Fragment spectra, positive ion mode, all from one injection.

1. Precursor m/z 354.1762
105.018 100 C3H5O4+
127.039 96 C6H7O3+
85.029 81 C4H5O2+
97.028 35 C5H5O2+
145.050 30 C6H9O4+
231.051 27
87.008 27 C3H3O3+
109.028 26 C6H5O2+
99.044 16 C5H7O2+
159.029 14 C6H7O5+
177.055 8 C10H9O3+
249.061 5
81.034 4 C5H5O+
151.039 4 C8H7O3+
237.029 3
144.065 2
108.044 2
251.119 2
213.039 2
147.043 2
189.040 2
112.111 2
Result: C14H28NO9+; most likely C14H24O9 as [M+NH4]+. No structure assigned. Likely class: Fatty Acyls. tR 2.5 min.
Chance of each structure for C14H24O9 [M+NH4]+: CC(C)CCOC1OC(COC(=O)CC(=O)O)C(O)C(O)C1O (in silico) 0.07 | CCCCCOC1OC(COC(=O)CC(=O)O)C(O)C(O)C1O (in silico) 0.05 | other 0.88

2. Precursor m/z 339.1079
177.055 100 C10H9O3+
145.028 33 C9H5O2+
321.096 10 C16H17O7+
81.034 8 C5H5O+
109.028 6 C6H5O2+
127.039 5 C6H7O3+
97.028 4 C5H5O2+
117.033 4 C8H5O+
99.044 3
207.065 3
85.028 3
Result: Ion formula C16H19O8+; adduct and structure open. tR 2.5 min.

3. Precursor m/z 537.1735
207.065 100 C11H11O4+
175.039 28 C10H7O3+
208.069 17
176.042 8
147.045 7 C9H7O2+
351.107 7 C17H19O8+
119.049 2
369.117 2
109.029 2
Result: Ion formula C24H29N2O12+; adduct and structure open. tR 2.8 min.

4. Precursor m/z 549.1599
495.128 100 C26H23O10+
194.045 65
337.071 63 C19H13O6+
405.097 55 C23H17O7+
379.081 53
513.138 49 C26H25O11+
459.107 47 C26H19O8+
423.108 47 C23H19O8+
477.118 37 C26H21O9+
349.070 36
451.103 34 C24H19O9+
433.091 34 C24H17O8+
307.061 31 C18H11O5+
469.113 30 C24H21O10+
295.059 29 C17H11O5+
409.092 27
387.086 24 C23H15O6+
391.082 22
427.102 22 C22H19O9+
429.097 21 C25H17O7+
325.071 17 C18H13O6+
445.113 16 C22H21O10+
375.087 16
377.102 15
265.084 14
417.096 9 C24H17O7+
321.075 9 C19H13O5+
361.072 8
447.105 8
363.087 8
531.145 7
367.081 7 C20H15O7+
393.099 7
397.094 7
351.086 6 C20H15O6+
110.060 6
Result: C26H29O13+; most likely C26H28O13 as [M+H]+. No structure assigned. Likely class: Flavonoids. tR 2.6 min.
Chance of each structure for C26H28O13 [M+H]+: CC1OC(c2c(O)c(C3OCC(O)C(O)C3O)c3oc(-c4ccc(O)cc4)cc(=O)c3c2O)C(O)C(O)C1O (in silico) 0.08 | CC1OC(c2c(O)c(C3OCC(O)C(O)C3O)c(O)c3c(=O)cc(-c4ccc(O)cc4)oc23)C(O)C(O)C1O (in silico) 0.04 | other 0.88

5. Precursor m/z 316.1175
270.112 100 C16H16NO3+
242.117 80 C15H16NO2+
112.076 79 C6H10NO+
131.049 57 C9H7O+
298.106 42
95.049 34 C6H7O+
138.055 33 C7H8NO2+
150.055 29 C8H8NO2+
133.065 26 C9H9O+
105.070 23 C8H9+
252.101 16
219.077 13
241.109 13 C15H15NO2+•
118.065 12 C8H8N+
103.054 12 C8H7+
178.050 10 C9H8NO3+
139.087 10
280.096 10
140.070 9 C7H10NO2+
271.109 9
94.065 8 C6H8N+
121.028 8 C7H5O2+
166.050 4 C8H8NO3+
139.063 4
272.149 4
120.081 4 C8H10N+
110.060 4
204.066 3
197.096 3
130.086 3
123.117 3
121.084 3
236.107 2
276.334 2
293.728 2
81.070 2
Result: C17H18NO5+; most likely C17H17NO5 as [M+H]+. No structure assigned. tR 2.7 min.
Chance of each structure for C17H17NO5 [M+H]+: O=C(O)C(Cc1ccccc1)n1c(O)c2c(c1O)C1CCC2O1 0.16 | other 0.84

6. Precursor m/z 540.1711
257.081 100 C15H13O4+
215.070 47 C13H11O3+
211.076 20 C14H11O2+
85.029 10 C4H5O2+
Result: C24H30NO13+; most likely C24H26O13 as [M+NH4]+. No structure assigned. tR 2.7 min.

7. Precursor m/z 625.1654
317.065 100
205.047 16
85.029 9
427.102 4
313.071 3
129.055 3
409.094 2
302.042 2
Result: Unknown. tR 2.7 min.

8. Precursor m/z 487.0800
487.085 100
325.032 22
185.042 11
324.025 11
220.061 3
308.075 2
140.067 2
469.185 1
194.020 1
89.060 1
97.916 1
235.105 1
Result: Unknown. tR 2.6 min.

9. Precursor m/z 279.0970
234.076 100 C12H12NO4+
247.071 75 C12H11N2O4+
176.071 37 C10H10NO2+
202.050 22 C11H8NO3+
174.055 22 C10H8NO2+
192.066 13 C10H10NO3+
262.071 9 C13H12NO5+
219.077 8 C11H11N2O3+
220.061 8 C11H10NO4+
279.096 7 precursor
177.066 4
261.087 3
162.055 2
Result: Ion formula C13H15N2O5+; adduct and structure open. tR 2.8 min.

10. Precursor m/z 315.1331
252.102 100 C16H14NO2+
297.123 71 C17H17N2O3+
270.112 37 C16H16NO3+
150.055 22 C8H8NO2+
280.097 17 C17H14NO3+
315.133 15 precursor
240.102 10 C15H14NO2+
258.112 6 C15H16NO3+
225.066 6 C13H9N2O2+
178.050 5 C9H8NO3+
269.128 5 C16H17N2O2+
99.044 4 C5H7O2+
242.118 3
199.087 3
213.091 3
151.063 3
152.071 3
287.138 3
139.063 3
209.084 3
224.107 2
237.079 2
241.086 2
91.054 2
Result: C17H19N2O4+; most likely C17H18N2O4 as [M+H]+. No structure assigned. tR 2.6 min.

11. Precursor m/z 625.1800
427.102 100 C22H19O9+
313.070 79 C17H13O6+
409.092 62
381.097 32 C21H17O7+
445.113 29 C22H21O10+
343.082 25 C18H15O7+
301.070 15 C16H13O6+
339.086 14 C19H15O6+
353.103 13 C20H17O6+
367.082 13 C20H15O7+
325.070 12 C18H13O6+
337.070 12 C19H13O6+
383.076 10 C20H15O8+
353.065 7 C19H13O7+
327.086 7 C18H15O6+
341.066 6 C18H13O7+
399.108 6 C21H19O8+
365.066 6
151.039 5 C8H7O3+
391.080 4
363.087 4
355.081 3
607.165 2
311.090 2
Result: Ion formula C28H33O16+; adduct and structure open. tR 2.5 min.

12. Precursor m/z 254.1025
208.097 100 C11H14NO3+
172.097 32 C8H14NO3+
254.102 17 precursor
87.044 16 C4H7O2+
190.086 5 C11H12NO2+
153.042 4
222.149 4
101.060 2
194.080 2
178.159 2
164.107 2
Result: C12H16NO5+ fits the precursor and fragments; [M+H]+ of C12H15NO5. Structure not assigned. tR 2.8 min.

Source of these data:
Species: Zea mays, Bacillus subtilis
Acquired on: Q-Exactive
Preparation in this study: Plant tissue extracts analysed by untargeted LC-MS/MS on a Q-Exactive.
This injection: time: time point T4; material: sprout
Dataset: Corn Time Laps II
Keywords: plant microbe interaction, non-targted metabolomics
